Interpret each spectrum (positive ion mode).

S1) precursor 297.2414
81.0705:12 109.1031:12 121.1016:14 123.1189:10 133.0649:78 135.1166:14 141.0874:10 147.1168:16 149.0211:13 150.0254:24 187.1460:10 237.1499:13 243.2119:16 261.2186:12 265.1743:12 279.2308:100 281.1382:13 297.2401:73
Composition C18H33O3+; not identified further. Retention 0.8 min.
Peaks:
- m/z 297.2401 C18H33O3+ precursor
- m/z 279.2308 C18H31O2+ (H2O lost)
- m/z 243.2119 C18H27+ (3 H2O lost)
- m/z 147.1168 C11H15+ (C7H18O3 lost)
- m/z 135.1166 C10H15+ (C8H18O3 lost)
- m/z 133.0649 C9H9O+ (C9H24O2 lost)
- m/z 121.1016 C9H13+ (C9H20O3 lost)
- m/z 81.0705 C6H9+

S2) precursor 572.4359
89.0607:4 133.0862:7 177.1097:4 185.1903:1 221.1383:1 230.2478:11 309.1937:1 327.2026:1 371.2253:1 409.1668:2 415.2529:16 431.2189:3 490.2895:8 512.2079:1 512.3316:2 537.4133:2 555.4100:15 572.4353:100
Composition C28H62NO10+; not identified further. Likely class: Organooxygen compounds. Retention 1.0 min.
Peaks:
- m/z 572.4353 C28H62NO10+ precursor
- m/z 555.4100 C28H59O10+ (NH3 lost)
- m/z 415.2529 C18H39O10+ (C10H23N lost)
- m/z 371.2253 C16H35O9+
- m/z 327.2026 C14H31O8+
- m/z 230.2478 C14H32NO+
- m/z 221.1383 C10H21O5+
- m/z 185.1903 C12H25O+
- m/z 133.0862 C6H13O3+
- m/z 89.0607 C4H9O2+

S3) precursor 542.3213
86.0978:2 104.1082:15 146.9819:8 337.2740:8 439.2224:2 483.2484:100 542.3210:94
Composition C26H50NNaO7P+; not identified further. Likely class: Glycerophospholipids. Retention 1.4 min.
Peaks:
- m/z 542.3210 C26H50NNaO7P+ precursor
- m/z 483.2484 C23H41NaO7P+ (C3H9N lost)
- m/z 337.2740 C21H37O3+
- m/z 146.9819 C2H5NaO4P+

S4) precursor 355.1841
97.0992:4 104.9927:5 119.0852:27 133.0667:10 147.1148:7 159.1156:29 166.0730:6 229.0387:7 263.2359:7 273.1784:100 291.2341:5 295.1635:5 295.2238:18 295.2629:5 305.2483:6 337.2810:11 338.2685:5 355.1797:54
Not annotated. Retention 1.5 min.

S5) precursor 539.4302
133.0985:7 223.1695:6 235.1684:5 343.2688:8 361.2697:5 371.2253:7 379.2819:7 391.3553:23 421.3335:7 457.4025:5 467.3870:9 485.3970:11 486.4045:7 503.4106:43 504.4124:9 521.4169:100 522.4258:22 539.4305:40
Ion C32H59O6+, likely [M+H]+ of C32H58O6; structure open. Retention 1.6 min.
Peaks:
- m/z 539.4305 C32H59O6+ precursor
- m/z 522.4258 C32H58O5+•
- m/z 521.4169 C32H57O5+ (H2O lost)
- m/z 503.4106 C32H55O4+ (2 H2O lost)
- m/z 485.3970 C32H53O3+ (3 H2O lost)
- m/z 467.3870 C32H51O2+ (H8O4 lost)
- m/z 457.4025 C31H53O2+ (CH6O4 lost)
- m/z 421.3335 C26H45O4+ (C6H14O2 lost)
- m/z 391.3553 C26H47O2+ (C6H12O4 lost)
- m/z 379.2819 C23H39O4+ (C9H20O2 lost)
- m/z 235.1684 C15H23O2+
- m/z 223.1695 C14H23O2+
Ranked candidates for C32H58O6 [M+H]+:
- 13,20-dioxodotriacontanedioic acid, O=C(O)CCCCCCCCCCCC(=O)CCCCCCC(=O)CCCCCCCCCCCC(=O)O: 10%
- something else: 90%

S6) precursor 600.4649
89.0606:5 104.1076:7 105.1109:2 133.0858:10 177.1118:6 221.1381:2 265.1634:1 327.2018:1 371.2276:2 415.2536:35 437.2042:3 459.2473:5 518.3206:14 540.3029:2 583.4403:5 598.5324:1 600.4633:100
Composition C30H66NO10+; not identified further. Likely class: Organooxygen compounds. Retention 1.6 min.
Peaks:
- m/z 600.4633 C30H66NO10+ precursor
- m/z 583.4403 C30H63O10+ (NH3 lost)
- m/z 415.2536 C18H39O10+ (C12H27N lost)
- m/z 371.2276 C16H35O9+
- m/z 221.1381 C10H21O5+
- m/z 177.1118 C8H17O4+
- m/z 133.0858 C6H13O3+
- m/z 89.0606 C4H9O2+

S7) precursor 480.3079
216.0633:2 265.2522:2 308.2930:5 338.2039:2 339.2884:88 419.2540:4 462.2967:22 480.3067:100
Lipid: LPE 18:1 (C23H46NO7P, [M+H]+). Double-bond position and branching are not determined. Retention 1.8 min.
Peaks:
- m/z 480.3067 C23H47NO7P+ precursor
- m/z 462.2967 C23H45NO6P+ (H2O lost)
- m/z 419.2540 C21H40O6P+ (C2H7NO lost)
- m/z 339.2884 C21H39O3+ (C2H8NO4P lost)
- m/z 308.2930 C20H38NO+ (C3H9O6P lost)

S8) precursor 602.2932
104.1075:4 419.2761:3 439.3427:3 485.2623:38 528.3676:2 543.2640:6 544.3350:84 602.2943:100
No confident match or formula. Retention 1.9 min.

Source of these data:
Preparation in this study: Serum lipid extraction.
Study design: Serum lipidomics of patients with secondary progressive multiple sclerosis (SPMS) compared with benign multiple sclerosis (BMS). The aim is to find lipid biomarkers that distinguish SPMS from BMS. Pooled plasma, lipid standards and experiment pool runs serve as controls.
Sample: run type: pooled QC; method: LC-QTOF positive mode
Data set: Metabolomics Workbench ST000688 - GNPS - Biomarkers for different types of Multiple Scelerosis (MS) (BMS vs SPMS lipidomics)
